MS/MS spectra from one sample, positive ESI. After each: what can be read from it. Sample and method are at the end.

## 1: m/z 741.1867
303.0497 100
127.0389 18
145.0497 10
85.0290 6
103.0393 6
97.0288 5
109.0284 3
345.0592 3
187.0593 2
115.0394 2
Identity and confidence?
Ion formula C32H37O20+; adduct and structure open. Likely class: Flavonoids. Elutes at 264 s.
Assigned peaks: m/z 85.0290 C4H5O2+ | m/z 97.0288 C5H5O2+ | m/z 103.0393 C4H7O3+ | m/z 127.0389 C6H7O3+ | m/z 145.0497 C6H9O4+ | m/z 303.0497 C15H11O7+

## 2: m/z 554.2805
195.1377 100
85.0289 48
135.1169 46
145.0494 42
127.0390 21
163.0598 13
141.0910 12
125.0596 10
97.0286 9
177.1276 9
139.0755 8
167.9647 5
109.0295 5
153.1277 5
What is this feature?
C24H44NO13+; most likely C24H40O13 as [M+NH4]+. No structure assigned. Elutes at 273 s.
Assigned peaks: m/z 85.0289 C4H5O2+ | m/z 97.0286 C5H5O2+ | m/z 125.0596 C7H9O2+ | m/z 127.0390 C6H7O3+ | m/z 135.1169 C10H15+ | m/z 139.0755 C8H11O2+ | m/z 141.0910 C8H13O2+ | m/z 145.0494 C6H9O4+ | m/z 153.1277 C10H17O+ | m/z 163.0598 C6H11O5+ | m/z 177.1276 C12H17O+ | m/z 195.1377 C12H19O2+

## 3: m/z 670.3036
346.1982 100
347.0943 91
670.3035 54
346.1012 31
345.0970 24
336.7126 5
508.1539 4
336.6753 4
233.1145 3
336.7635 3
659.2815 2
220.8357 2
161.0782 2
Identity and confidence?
Ion formula C30H49NNaO14+; adduct and structure open. Another ion of the same compound would help confirm this. Elutes at 325 s.
Assigned peaks: m/z 345.0970 C18H17O7+ | m/z 346.1012 C16H19NaO7+• | m/z 346.1982 C18H29NNaO4+ | m/z 347.0943 C12H20NaO10+ | m/z 670.3035 precursor

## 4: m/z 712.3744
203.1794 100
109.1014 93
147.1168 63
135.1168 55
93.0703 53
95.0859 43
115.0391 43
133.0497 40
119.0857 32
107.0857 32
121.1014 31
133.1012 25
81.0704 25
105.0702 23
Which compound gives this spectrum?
C32H58NO16+; most likely C32H54O16 as [M+NH4]+. No structure assigned. Likely class: Prenol lipids. Elutes at 281 s.
Assigned peaks: m/z 81.0704 C6H9+ | m/z 93.0703 C7H9+ | m/z 95.0859 C7H11+ | m/z 105.0702 C8H9+ | m/z 107.0857 C8H11+ | m/z 109.1014 C8H13+ | m/z 115.0391 C5H7O3+ | m/z 119.0857 C9H11+ | m/z 121.1014 C9H13+ | m/z 133.0497 C5H9O4+ | m/z 133.1012 C10H13+ | m/z 135.1168 C10H15+ | m/z 147.1168 C11H15+ | m/z 203.1794 C15H23+

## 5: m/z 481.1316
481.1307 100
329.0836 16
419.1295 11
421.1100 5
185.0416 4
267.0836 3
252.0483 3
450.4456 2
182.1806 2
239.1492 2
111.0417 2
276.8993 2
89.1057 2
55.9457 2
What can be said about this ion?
C20H26NaO12+; most likely C20H26O12 as [M+Na]+. No structure assigned. Likely class: Saccharolipids. Elutes at 285 s.
Chance of each structure for C20H26O12 [M+Na]+: COC(=O)c1ccc(OC2OC(COC(=O)CC(C)(O)CC(=O)O)C(O)C(O)C2O)cc1 (in silico): 0.09 | COC(=O)c1ccccc1OC1OC(COC(=O)CC(C)(O)CC(=O)O)C(O)C(O)C1O (in silico): 0.05 | none of these: 0.86
Assigned peaks: m/z 111.0417 C4H8NaO2+ | m/z 185.0416 C6H10NaO5+ | m/z 267.0836 C11H16NaO6+ | m/z 329.0836 C12H18NaO9+ | m/z 421.1100 C18H22NaO10+ (loss of C2H4O2) | m/z 481.1307 precursor

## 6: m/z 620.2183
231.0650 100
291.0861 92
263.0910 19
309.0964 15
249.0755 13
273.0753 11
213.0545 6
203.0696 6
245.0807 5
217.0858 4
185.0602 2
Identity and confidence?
C26H38NO16+; most likely C26H34O16 as [M+NH4]+. No structure assigned. Elutes at 236 s.
Assigned peaks: m/z 203.0696 C12H11O3+ | m/z 213.0545 C13H9O3+ | m/z 231.0650 C13H11O4+ | m/z 245.0807 C14H13O4+ | m/z 249.0755 C13H13O5+ | m/z 263.0910 C14H15O5+ | m/z 273.0753 C15H13O5+ | m/z 291.0861 C15H15O6+ | m/z 309.0964 C15H17O7+

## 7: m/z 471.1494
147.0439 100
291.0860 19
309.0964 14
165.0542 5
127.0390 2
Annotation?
C21H28O13, [M+H-H2O]+, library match (level 2). SMILES O=C(C=Cc1ccc(O)cc1)OCC1OC(O)C(OC2OC(CO)C(O)C(O)C2O)C(O)C1O Regioisomers cannot be ruled out by MS2. Elutes at 291 s.
Assigned peaks: m/z 147.0439 C9H7O2+ | m/z 165.0542 C9H9O3+ | m/z 291.0860 C15H15O6+ | m/z 309.0964 C15H17O7+

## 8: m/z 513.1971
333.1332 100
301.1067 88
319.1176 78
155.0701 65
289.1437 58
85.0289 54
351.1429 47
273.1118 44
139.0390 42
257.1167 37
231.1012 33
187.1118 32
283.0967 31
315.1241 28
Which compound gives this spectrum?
C24H33O12+; most likely C24H32O12 as [M+H]+. No structure assigned. Elutes at 367 s.
Assigned peaks: m/z 85.0289 C4H5O2+ | m/z 139.0390 C7H7O3+ | m/z 155.0701 C8H11O3+ | m/z 187.1118 C13H15O+ | m/z 231.1012 C14H15O3+ | m/z 257.1167 C16H17O3+ | m/z 273.1118 C16H17O4+ | m/z 289.1437 C17H21O4+ | m/z 301.1067 C17H17O5+ | m/z 319.1176 C17H19O6+ | m/z 333.1332 C18H21O6+ | m/z 351.1429 C18H23O7+

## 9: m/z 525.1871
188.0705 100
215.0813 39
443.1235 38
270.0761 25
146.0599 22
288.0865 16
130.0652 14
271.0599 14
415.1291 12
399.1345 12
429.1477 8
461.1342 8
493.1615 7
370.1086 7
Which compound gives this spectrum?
C27H29N2O9+; most likely C27H28N2O9 as [M+H]+. No structure assigned. Elutes at 403 s.
Assigned peaks: m/z 130.0652 C9H8N+ | m/z 146.0599 C9H8NO+ | m/z 188.0705 C11H10NO2+ | m/z 215.0813 C12H11N2O2+ | m/z 270.0761 C15H12NO4+ | m/z 271.0599 C15H11O5+ | m/z 288.0865 C15H14NO5+ | m/z 399.1345 C24H19N2O4+ | m/z 415.1291 C24H19N2O5+ | m/z 443.1235 C25H19N2O6+ (loss of C2H10O3) | m/z 461.1342 C25H21N2O7+ (loss of C2H8O2) | m/z 493.1615 C26H25N2O8+ (loss of CH4O)

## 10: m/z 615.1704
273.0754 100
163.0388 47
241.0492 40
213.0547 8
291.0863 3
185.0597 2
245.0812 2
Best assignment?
Best ion formula, uncertain: C30H31O14+. Elutes at 288 s.
Assigned peaks: m/z 163.0388 C9H7O3+ | m/z 213.0547 C13H9O3+ | m/z 241.0492 C14H9O4+ | m/z 273.0754 C15H13O5+

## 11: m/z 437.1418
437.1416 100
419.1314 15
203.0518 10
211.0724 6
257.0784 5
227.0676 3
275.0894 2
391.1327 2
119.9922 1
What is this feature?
C19H26NaO10+; most likely C19H26O10 as [M+Na]+. No structure assigned. Elutes at 220 s.
Assigned peaks: m/z 203.0518 C6H12NaO6+ | m/z 211.0724 C12H12NaO2+ | m/z 227.0676 C12H12NaO3+ | m/z 257.0784 C13H14NaO4+ | m/z 275.0894 C13H16NaO5+ | m/z 419.1314 C19H24NaO9+ (loss of H2O) | m/z 437.1416 precursor

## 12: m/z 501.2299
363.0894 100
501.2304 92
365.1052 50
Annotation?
C22H38NaO11+; most likely C22H38O11 as [M+Na]+. No structure assigned. Elutes at 307 s.
Chance of each structure for C22H38O11 [M+Na]+: C=CC(C)(CCC=C(C)C)OC1OC(COC2OC(CO)C(O)C(O)C2O)C(O)C(O)C1O (in silico): 0.15 | C=CC(C)(CCC=C(C)C)OC1OC(CO)C(OC2OC(CO)C(O)C(O)C2O)C(O)C1O: 0.07 | Jasminoside N, CC(C)=CCCC(C)=CCOC1OC(COC2OC(CO)C(O)C(O)C2O)C(O)C(O)C1O: 0.05 | none of these: 0.73
Assigned peaks: m/z 363.0894 C12H20NaO11+ | m/z 365.1052 C12H22NaO11+ | m/z 501.2304 precursor

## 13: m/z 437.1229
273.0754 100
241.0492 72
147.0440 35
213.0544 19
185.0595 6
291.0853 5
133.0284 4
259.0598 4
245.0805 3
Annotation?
Ion formula C24H21O8+; adduct and structure open. Elutes at 290 s.
Assigned peaks: m/z 133.0284 C8H5O2+ | m/z 147.0440 C9H7O2+ | m/z 185.0595 C12H9O2+ | m/z 213.0544 C13H9O3+ | m/z 241.0492 C14H9O4+ | m/z 273.0754 C15H13O5+

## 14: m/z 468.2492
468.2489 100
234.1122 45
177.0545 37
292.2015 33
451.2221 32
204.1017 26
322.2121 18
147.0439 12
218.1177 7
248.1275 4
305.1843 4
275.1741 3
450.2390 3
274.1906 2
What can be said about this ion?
Ion formula C26H34N3O5+; adduct and structure open. Elutes at 265 s.
Assigned peaks: m/z 147.0439 C9H7O2+ | m/z 177.0545 C10H9O3+ | m/z 204.1017 C12H14NO2+ | m/z 218.1177 C13H16NO2+ | m/z 234.1122 C13H16NO3+ | m/z 248.1275 C14H18NO3+ | m/z 274.1906 C16H24N3O+ | m/z 292.2015 C16H26N3O2+ | m/z 322.2121 C17H28N3O3+ | m/z 450.2390 C26H32N3O4+ (loss of H2O) | m/z 451.2221 C26H31N2O5+ (loss of NH3) | m/z 468.2489 precursor

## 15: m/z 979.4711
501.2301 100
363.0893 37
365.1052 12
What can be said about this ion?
C44H76NaO22+; most likely C22H38O11 as [2M+Na]+. No structure assigned. Another ion of the same compound would help confirm this. Elutes at 307 s.
Assigned peaks: m/z 363.0893 C12H20NaO11+ | m/z 365.1052 C12H22NaO11+ | m/z 501.2301 C22H38NaO11+

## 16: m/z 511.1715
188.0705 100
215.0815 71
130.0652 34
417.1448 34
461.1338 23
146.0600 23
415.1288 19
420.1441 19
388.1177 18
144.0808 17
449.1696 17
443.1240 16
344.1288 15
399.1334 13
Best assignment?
C26H27N2O9+; most likely C26H26N2O9 as [M+H]+. No structure assigned. Elutes at 372 s.
Assigned peaks: m/z 130.0652 C9H8N+ | m/z 144.0808 C10H10N+ | m/z 146.0600 C9H8NO+ | m/z 188.0705 C11H10NO2+ | m/z 215.0815 C12H11N2O2+ | m/z 344.1288 C22H18NO3+ | m/z 388.1177 C23H18NO5+ | m/z 399.1334 C24H19N2O4+ | m/z 415.1288 C24H19N2O5+ (loss of C2H8O4) | m/z 417.1448 C24H21N2O5+ (loss of C2H6O4) | m/z 420.1441 C24H22NO6+ (loss of C2H5NO3) | m/z 443.1240 C25H19N2O6+ (loss of CH8O3) | m/z 449.1696 C25H25N2O6+ (loss of CH2O3) | m/z 461.1338 C25H21N2O7+ (loss of CH6O2)

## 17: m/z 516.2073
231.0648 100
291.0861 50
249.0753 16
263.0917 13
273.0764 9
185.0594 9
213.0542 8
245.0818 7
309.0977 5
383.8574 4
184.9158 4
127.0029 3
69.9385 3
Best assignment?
C23H34NO12+; most likely C23H30O12 as [M+NH4]+. No structure assigned. Elutes at 244 s.
Chance of each structure for C23H30O12 [M+NH4]+: CCOC(=O)CCc1cc2c(CCOC(C)=O)coc2c(O)c1OC1OC(CO)C(O)C(O)C1O (in silico): 0.20 | none of these: 0.80
Assigned peaks: m/z 185.0594 C12H9O2+ | m/z 213.0542 C13H9O3+ | m/z 231.0648 C13H11O4+ | m/z 245.0818 C14H13O4+ | m/z 249.0753 C13H13O5+ | m/z 263.0917 C14H15O5+ | m/z 273.0764 C15H13O5+ | m/z 291.0861 C15H15O6+ | m/z 309.0977 C15H17O7+

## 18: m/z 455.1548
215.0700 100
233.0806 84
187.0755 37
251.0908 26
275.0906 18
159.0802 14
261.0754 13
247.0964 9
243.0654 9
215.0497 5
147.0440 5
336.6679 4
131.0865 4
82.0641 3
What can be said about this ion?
Best ion formula, uncertain: C21H27O11+. Elutes at 306 s.
Assigned peaks: m/z 147.0440 C9H7O2+ | m/z 159.0802 C11H11O+ | m/z 187.0755 C12H11O2+ | m/z 215.0700 C13H11O3+ | m/z 233.0806 C13H13O4+ | m/z 243.0654 C14H11O4+ | m/z 247.0964 C14H15O4+ | m/z 251.0908 C13H15O5+ | m/z 261.0754 C14H13O5+ | m/z 275.0906 C15H15O5+

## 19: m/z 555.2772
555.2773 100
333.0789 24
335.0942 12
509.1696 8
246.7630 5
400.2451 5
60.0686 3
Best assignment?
C26H44NaO11+; most likely C26H44O11 as [M+Na]+. No structure assigned. Elutes at 325 s.
Assigned peaks: m/z 333.0789 C11H18NaO10+ | m/z 335.0942 C11H20NaO10+ | m/z 400.2451 C21H36O7+• | m/z 555.2773 precursor

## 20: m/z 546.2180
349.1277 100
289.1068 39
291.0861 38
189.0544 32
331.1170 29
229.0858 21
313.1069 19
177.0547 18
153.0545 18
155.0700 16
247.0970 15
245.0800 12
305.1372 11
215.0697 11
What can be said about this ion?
C24H36NO13+; most likely C24H32O13 as [M+NH4]+. No structure assigned. Elutes at 269 s.
Assigned peaks: m/z 153.0545 C8H9O3+ | m/z 155.0700 C8H11O3+ | m/z 177.0547 C10H9O3+ | m/z 189.0544 C11H9O3+ | m/z 215.0697 C13H11O3+ | m/z 229.0858 C14H13O3+ | m/z 245.0800 C14H13O4+ | m/z 247.0970 C14H15O4+ | m/z 289.1068 C16H17O5+ | m/z 291.0861 C15H15O6+ | m/z 349.1277 C18H21O7+

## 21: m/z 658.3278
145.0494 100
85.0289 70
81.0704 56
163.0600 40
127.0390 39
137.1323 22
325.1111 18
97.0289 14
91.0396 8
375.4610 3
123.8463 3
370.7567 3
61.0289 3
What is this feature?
C28H52NO16+; most likely C28H48O16 as [M+NH4]+. No structure assigned. Elutes at 283 s.
Assigned peaks: m/z 81.0704 C6H9+ | m/z 85.0289 C4H5O2+ | m/z 91.0396 C3H7O3+ | m/z 97.0289 C5H5O2+ | m/z 127.0390 C6H7O3+ | m/z 137.1323 C10H17+ | m/z 145.0494 C6H9O4+ | m/z 163.0600 C6H11O5+

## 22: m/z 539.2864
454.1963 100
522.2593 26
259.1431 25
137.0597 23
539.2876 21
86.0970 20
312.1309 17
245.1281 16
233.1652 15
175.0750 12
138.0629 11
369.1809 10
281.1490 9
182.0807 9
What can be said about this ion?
Ion formula C29H39N4O6+; adduct and structure open. Elutes at 266 s.
Assigned peaks: m/z 86.0970 C5H12N+ | m/z 137.0597 C8H9O2+ | m/z 175.0750 C11H11O2+ | m/z 182.0807 C9H12NO3+ | m/z 233.1652 C14H21N2O+ | m/z 245.1281 C14H17N2O2+ | m/z 281.1490 C14H21N2O4+ | m/z 312.1309 C14H20N2O6+• | m/z 369.1809 C21H25N2O4+ | m/z 454.1963 C24H28N3O6+ (loss of C5H11N) | m/z 522.2593 C29H36N3O6+ (loss of NH3) | m/z 539.2876 precursor

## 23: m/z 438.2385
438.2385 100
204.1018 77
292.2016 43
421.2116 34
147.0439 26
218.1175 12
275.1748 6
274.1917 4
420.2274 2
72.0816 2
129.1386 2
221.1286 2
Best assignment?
Ion formula C25H32N3O4+; adduct and structure open. Elutes at 262 s.
Assigned peaks: m/z 147.0439 C9H7O2+ | m/z 204.1018 C12H14NO2+ | m/z 218.1175 C13H16NO2+ | m/z 274.1917 C16H24N3O+ | m/z 275.1748 C16H23N2O2+ | m/z 292.2016 C16H26N3O2+ | m/z 421.2116 C25H29N2O4+ (loss of NH3) | m/z 438.2385 precursor

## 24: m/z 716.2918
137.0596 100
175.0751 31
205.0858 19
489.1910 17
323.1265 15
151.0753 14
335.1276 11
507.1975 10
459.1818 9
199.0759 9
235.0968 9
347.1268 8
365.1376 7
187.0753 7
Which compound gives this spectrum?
C36H46NO14+; most likely C36H42O14 as [M+NH4]+. No structure assigned. Elutes at 314 s.
Assigned peaks: m/z 137.0596 C8H9O2+ | m/z 151.0753 C9H11O2+ | m/z 175.0751 C11H11O2+ | m/z 187.0753 C12H11O2+ | m/z 199.0759 C13H11O2+ | m/z 205.0858 C12H13O3+ | m/z 235.0968 C13H15O4+ | m/z 335.1276 C21H19O4+ | m/z 347.1268 C22H19O4+ | m/z 365.1376 C22H21O5+ | m/z 459.1818 C28H27O6+ | m/z 489.1910 C29H29O7+

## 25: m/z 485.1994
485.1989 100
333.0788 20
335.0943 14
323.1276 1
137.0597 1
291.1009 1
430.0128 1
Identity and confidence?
Ion formula C21H34NaO11+; adduct and structure open. Elutes at 265 s.
Assigned peaks: m/z 333.0788 C11H18NaO10+ | m/z 335.0943 C11H20NaO10+ | m/z 485.1989 precursor

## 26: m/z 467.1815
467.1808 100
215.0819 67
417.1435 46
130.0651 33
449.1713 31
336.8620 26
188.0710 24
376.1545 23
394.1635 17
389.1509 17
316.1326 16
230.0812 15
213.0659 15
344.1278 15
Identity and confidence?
C25H27N2O7+; most likely C25H26N2O7 as [M+H]+. No structure assigned. Elutes at 388 s.
Assigned peaks: m/z 130.0651 C9H8N+ | m/z 188.0710 C11H10NO2+ | m/z 213.0659 C12H9N2O2+ | m/z 215.0819 C12H11N2O2+ | m/z 230.0812 C13H12NO3+ | m/z 316.1326 C21H18NO2+ | m/z 344.1278 C22H18NO3+ | m/z 376.1545 C23H22NO4+ (loss of C2H5NO3) | m/z 389.1509 C23H21N2O4+ (loss of C2H6O3) | m/z 417.1435 C24H21N2O5+ (loss of CH6O2) | m/z 449.1713 C25H25N2O6+ (loss of H2O) | m/z 467.1808 precursor

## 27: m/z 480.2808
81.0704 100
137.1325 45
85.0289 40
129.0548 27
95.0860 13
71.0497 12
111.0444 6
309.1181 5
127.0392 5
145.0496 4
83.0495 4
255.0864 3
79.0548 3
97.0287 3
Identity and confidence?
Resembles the [M+NH4]+ spectrum of Linalyl beta-vicianoside (C=CC(C)(CCC=C(C)C)OC1OC(COC2OCC(O)C(O)C2O)C(O)C(O)C1O, m/z 466.2647); the precursor differs by +CH2. Likely C22H38O10, observed as [M+NH4]+. Suggests one more CH2 (methylated form or homolog). The scaffold is a hypothesis. Elutes at 335 s.
Assigned peaks: m/z 71.0497 C4H7O+ | m/z 79.0548 C6H7+ | m/z 81.0704 C6H9+ | m/z 83.0495 C5H7O+ | m/z 85.0289 C4H5O2+ | m/z 95.0860 C7H11+ | m/z 97.0287 C5H5O2+ | m/z 111.0444 C6H7O2+ | m/z 127.0392 C6H7O3+ | m/z 129.0548 C6H9O3+ | m/z 137.1325 C10H17+ | m/z 145.0496 C6H9O4+ | m/z 255.0864 C12H15O6+ | m/z 309.1181 C12H21O9+

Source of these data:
Source: Plumeria rubra
Acquired on: Orbitrap Fusion
Study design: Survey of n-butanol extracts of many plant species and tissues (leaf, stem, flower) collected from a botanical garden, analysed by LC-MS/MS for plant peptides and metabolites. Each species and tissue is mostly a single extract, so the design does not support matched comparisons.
Setting: botanical garden, adult live plants
Material: stem
Project: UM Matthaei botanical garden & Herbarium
Tags: Plant peptides
